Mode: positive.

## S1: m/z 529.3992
104.1070 : 46 = C5H14NO+
184.0737 : 100 = C9H12O4+•
511.3893 : 12 = C32H51N2O3+ loss of H2O
529.3995 : 24 = C32H53N2O4+ (precursor)
Assignment: Formula only (level 4): ion C32H53N2O4+; adduct uncertain. It comes off at 8.0 min.

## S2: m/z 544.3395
104.1070 : 45 = C5H14NO+
184.0737 : 100 = C5H15NO4P+
526.3306 : 10 = C28H49NO6P+ loss of H2O
544.3407 : 18 = C28H51NO7P+ (precursor)
Assignment: lysophosphatidylcholine; LPC 20:4; C28H50NO7P; [M+H]+. It comes off at 6.7 min.

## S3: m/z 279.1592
149.0235 : 100 = C8H5O3+
Assignment: Dibutyl phthalate, C16H22O4, [M+H]+, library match (level 2). SMILES CCCCOC(=O)c1ccccc1C(=O)OCCCC No standard was run, so an isomer is possible. Compound class: Benzenoids / Benzene and substituted derivatives. It comes off at 5.3 min.

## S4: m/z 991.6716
104.1070 : 53 = C5H14NO+
184.0737 : 92 = C5H15NO4P+
185.0773 : 4
478.3303 : 17
479.3332 : 5
496.3409 : 100
497.3439 : 29
Assignment: The ion is C48H101N2O14P2+. Likely class: Glycerophospholipids. It comes off at 7.5 min.

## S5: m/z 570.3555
104.1070 : 45 = C5H14NO+
184.0737 : 100 = C5H15NO4P+
552.3460 : 10 = C30H51NO6P+ loss of H2O
570.3565 : 17 = C30H53NO7P+ (precursor)
Assignment: Fragments are those of a lysophosphatidylcholine. Mass fits LPC 22:5, C30H52NO7P, as [M+H]+. The chain is known only by its carbons and double bonds. It comes off at 6.9 min.

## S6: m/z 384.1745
158.1178 : 8 = C8H16NO2+
253.0797 : 100 = C15H13N2S+
279.0954 : 16 = C17H15N2S+
384.1743 : 88 = C21H26N3O2S+ (precursor)
Assignment: [M+H]+ of C21H25N3O2S: Quetiapine, OCCOCCN1CCN(C2=Nc3ccccc3Sc3ccccc32)CC1. Likely class: Benzothiazepines. It comes off at 3.9 min.
Candidates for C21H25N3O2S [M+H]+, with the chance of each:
  Quetiapine, OCCOCCN1CCN(C2=Nc3ccccc3Sc3ccccc32)CC1, p=0.93
  none of these, p=0.07

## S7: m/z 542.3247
104.1069 : 38 = C5H14NO+
184.0735 : 100 = C5H15NO4P+
524.3138 : 8 = C28H47NO6P+ loss of H2O
542.3248 : 13 = C28H49NO7P+ (precursor)
Assignment: Level 3: LPC 20:5 | C28H48NO7P | [M+H]+. It comes off at 5.9 min.

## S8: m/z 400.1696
158.1179 : 4 = C8H16NO2+
221.1077 : 48 = C15H13N2+
247.1234 : 3 = C17H15N2+
269.0748 : 30 = C15H13N2OS+
295.0904 : 4 = C17H15N2OS+
352.2024 : 76 = C21H26N3O2+ loss of OS
400.1692 : 100 = C21H26N3O3S+ (precursor)
Assignment: [M+H]+, C21H25N3O3S, O=S1c2ccccc2N=C(N2CCN(CCOCCO)CC2)c2ccccc21, Quetiapine Sulfoxide [level 2]. Belongs to Organoheterocyclic compounds / Benzothiazepines. It comes off at 3.0 min.

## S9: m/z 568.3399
104.1070 : 46 = C5H14NO+
184.0737 : 100 = C5H15NO4P+
550.3304 : 9 = C30H49NO6P+ loss of H2O
568.3408 : 14 = C30H51NO7P+ (precursor)
Assignment: Lipid: LPC 22:6 (C30H50NO7P, [M+H]+). Double-bond position and branching are not determined. It comes off at 6.5 min.

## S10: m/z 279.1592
95.0852 : 5 = C7H11+
109.1014 : 4 = C8H13+
149.0236 : 100 = C8H5O3+
Assignment: C16H22O4, [M+H]+: Dibutyl phthalate or an isomer (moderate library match). CCCCOC(=O)c1ccccc1C(=O)OCCCC. Class: Benzene and substituted derivatives. It comes off at 6.1 min.

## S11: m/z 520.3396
104.1070 : 46 = C5H14NO+
184.0736 : 100 = C5H15NO4P+
502.3297 : 11 = C26H49NO6P+ loss of H2O
520.3406 : 25 = C26H51NO7P+ (precursor)
Assignment: Fragments are those of a lysophosphatidylcholine. Mass fits LPC 18:2, C26H50NO7P, as [M+H]+. It comes off at 6.9 min.

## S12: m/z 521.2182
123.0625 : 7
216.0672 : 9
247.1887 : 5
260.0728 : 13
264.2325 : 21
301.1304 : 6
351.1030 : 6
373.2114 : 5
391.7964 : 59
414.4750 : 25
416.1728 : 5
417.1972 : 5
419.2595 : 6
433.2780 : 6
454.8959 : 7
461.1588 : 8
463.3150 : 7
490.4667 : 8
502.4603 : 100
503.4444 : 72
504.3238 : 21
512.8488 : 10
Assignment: No annotation. It comes off at 4.4 min.

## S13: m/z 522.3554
104.1070 : 46 = C5H14NO+
184.0736 : 100 = C5H15NO4P+
504.3456 : 12 = C26H51NO6P+ loss of H2O
522.3563 : 27 = C26H53NO7P+ (precursor)
Assignment: lysophosphatidylcholine; LPC 18:1; C26H52NO7P; [M+H]+. It comes off at 7.7 min.

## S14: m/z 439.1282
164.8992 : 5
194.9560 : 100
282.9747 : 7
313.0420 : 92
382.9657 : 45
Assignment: Unknown. It comes off at 4.6 min.

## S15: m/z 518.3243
104.1070 : 42 = C5H14NO+
184.0737 : 100 = C5H15NO4P+
500.3143 : 10 = C26H47NO6P+ loss of H2O
518.3248 : 19 = C26H49NO7P+ (precursor)
Assignment: LPC 18:3, C26H48NO7P, [M+H]+; lysophosphatidylcholine by its class-specific fragments. It comes off at 6.3 min.

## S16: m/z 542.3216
104.1070 : 41 = C5H14NO+
146.9820 : 4 = C2H5NaO4P+
483.2488 : 100 = C23H41NaO7P+ loss of C3H9N
542.3226 : 26 = C26H50NNaO7P+ (precursor)
Assignment: C26H50NNaO7P+; most likely C26H50NO7P as [M+Na]+. No structure assigned. Likely class: Glycerophospholipids. It comes off at 6.8 min.

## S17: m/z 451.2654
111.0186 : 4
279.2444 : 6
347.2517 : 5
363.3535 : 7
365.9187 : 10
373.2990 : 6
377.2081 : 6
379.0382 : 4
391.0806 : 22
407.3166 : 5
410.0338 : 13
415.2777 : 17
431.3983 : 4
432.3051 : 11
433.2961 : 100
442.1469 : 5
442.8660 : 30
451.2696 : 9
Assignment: Unassigned. It comes off at 5.5 min.

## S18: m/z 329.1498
255.1130 : 90 = C15H15N2O2+ loss of C3H6O2
269.1286 : 9 = C16H17N2O2+ loss of C2H4O2
269.1750 : 13
297.1237 : 100 = C17H17N2O3+ loss of CH4O
329.1502 : 38 = C18H21N2O4+ (precursor)
Assignment: C18H21N2O4+; most likely C18H20N2O4 as [M+H]+. No structure assigned. It comes off at 3.3 min.
Candidates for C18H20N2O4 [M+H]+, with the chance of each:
  C=CC1=C(C)C(=O)NC1=Cc1[nH]c(C=O)c(CCC(=O)OC)c1C, p=0.07
  CCC1=C2CCc3c([nH]c(C=O)c3CCC(=O)OC)C=C2NC1=O, p=0.07
  C=CC1=C(C)C(=Cc2[nH]c(C=O)c(CCC(=O)OC)c2C)NC1=O, p=0.07
  none of these, p=0.79

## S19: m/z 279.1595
95.0854 : 9 = C7H11+
109.1012 : 8 = C8H13+
123.1169 : 6 = C9H15+
129.0548 : 7 = C6H9O3+
133.0653 : 4 = C9H9O+
135.1175 : 4 = C10H15+
149.0235 : 100 = C8H5O3+
260.8630 : 10
261.2208 : 8
Assignment: C16H23O4+; most likely C16H22O4 as [M+H]+. No structure assigned. Likely class: Benzene and substituted derivatives. It comes off at 4.3 min.
Candidates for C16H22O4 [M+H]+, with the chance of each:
  Dibutyl phthalate, CCCCOC(=O)c1ccccc1C(=O)OCCCC, p=0.30
  Diisobutyl phthalate, CC(C)COC(=O)c1ccccc1C(=O)OCC(C)C, p=0.06
  Octyl hydrogen phthalate, CCCCCCCCOC(=O)c1ccccc1C(=O)O, p=0.03
  none of these, p=0.61

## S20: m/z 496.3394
104.1069 : 47 = C5H14NO+
184.0735 : 100 = C5H15NO4P+
478.3297 : 13 = C24H49NO6P+ loss of H2O
496.3404 : 29 = C24H51NO7P+ (precursor)
Assignment: Fragments are those of a lysophosphatidylcholine. Mass fits LPC 16:0, C24H50NO7P, as [M+H]+. Branching and the place of the chain on the backbone are not determined. It comes off at 7.5 min.

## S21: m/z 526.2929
91.0541 : 7 = C7H7+
93.0697 : 8 = C7H9+
95.0854 : 6 = C7H11+
104.1070 : 6
105.0698 : 7 = C8H9+
107.0856 : 6 = C8H11+
117.0700 : 5 = C9H9+
119.0856 : 11 = C9H11+
121.1013 : 6 = C9H13+
125.0000 : 23
131.0857 : 8 = C10H11+
133.1013 : 9 = C10H13+
145.1014 : 6 = C11H13+
157.1014 : 5 = C12H13+
159.1171 : 5 = C12H15+
163.0158 : 12 = C5H8O4P+
171.1173 : 5 = C13H15+
181.0263 : 57 = C5H10O5P+
235.0367 : 5 = C8H12O6P+
354.2796 : 15 = C24H36NO+
385.2745 : 100 = C25H37O3+
467.2557 : 14 = C25H40O6P+ loss of C2H5NO
Assignment: LPE 22:6, C27H44NO7P, [M+H]+; lysophosphatidylethanolamine by its class-specific fragments. It comes off at 6.7 min.

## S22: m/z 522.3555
104.1070 : 47 = C5H14NO+
184.0736 : 100 = C5H15NO4P+
504.3455 : 11 = C26H51NO6P+ loss of H2O
522.3563 : 26 = C26H53NO7P+ (precursor)
Assignment: [M+H]+ of LPC 18:1, C26H52NO7P (rule-based lipid annotation). It comes off at 8.1 min.

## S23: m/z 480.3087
104.1070 : 15
155.0106 : 4 = C3H8O5P+
184.0735 : 5
240.0998 : 7 = C8H19NO5P+
308.2950 : 7 = C20H38NO+
339.2895 : 100 = C21H39O3+
Assignment: Fragments are those of a lysophosphatidylethanolamine. Mass fits LPE 18:1, C23H46NO7P, as [M+H]+. It comes off at 8.0 min.

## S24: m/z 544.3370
104.1070 : 46 = C5H14NO+
146.9821 : 4 = C2H5NaO4P+
485.2646 : 100 = C23H43NaO7P+ loss of C3H9N
544.3383 : 21 = C26H52NNaO7P+ (precursor)
Assignment: C26H52NNaO7P+; most likely C26H52NO7P as [M+Na]+. No structure assigned. Likely class: Glycerophospholipids. It comes off at 7.8 min.

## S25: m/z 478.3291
125.0002 : 3 = C2H6O4P+
163.0160 : 5 = C5H8O4P+
181.0267 : 2 = C5H10O5P+
184.0740 : 1 = C5H15NO4P+
419.2573 : 18 = C21H40O6P+ loss of C3H9N
420.2605 : 4
478.3303 : 100 = C24H49NO6P+ (precursor)
Assignment: The ion is C24H49NO6P+. Likely class: Glycerophospholipids. It comes off at 7.5 min.

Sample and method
Mass spectrometer: LTQ Velos ETD
Run type: pooled QC
Method: LC-MS/MS lipidomics positive mode
Title: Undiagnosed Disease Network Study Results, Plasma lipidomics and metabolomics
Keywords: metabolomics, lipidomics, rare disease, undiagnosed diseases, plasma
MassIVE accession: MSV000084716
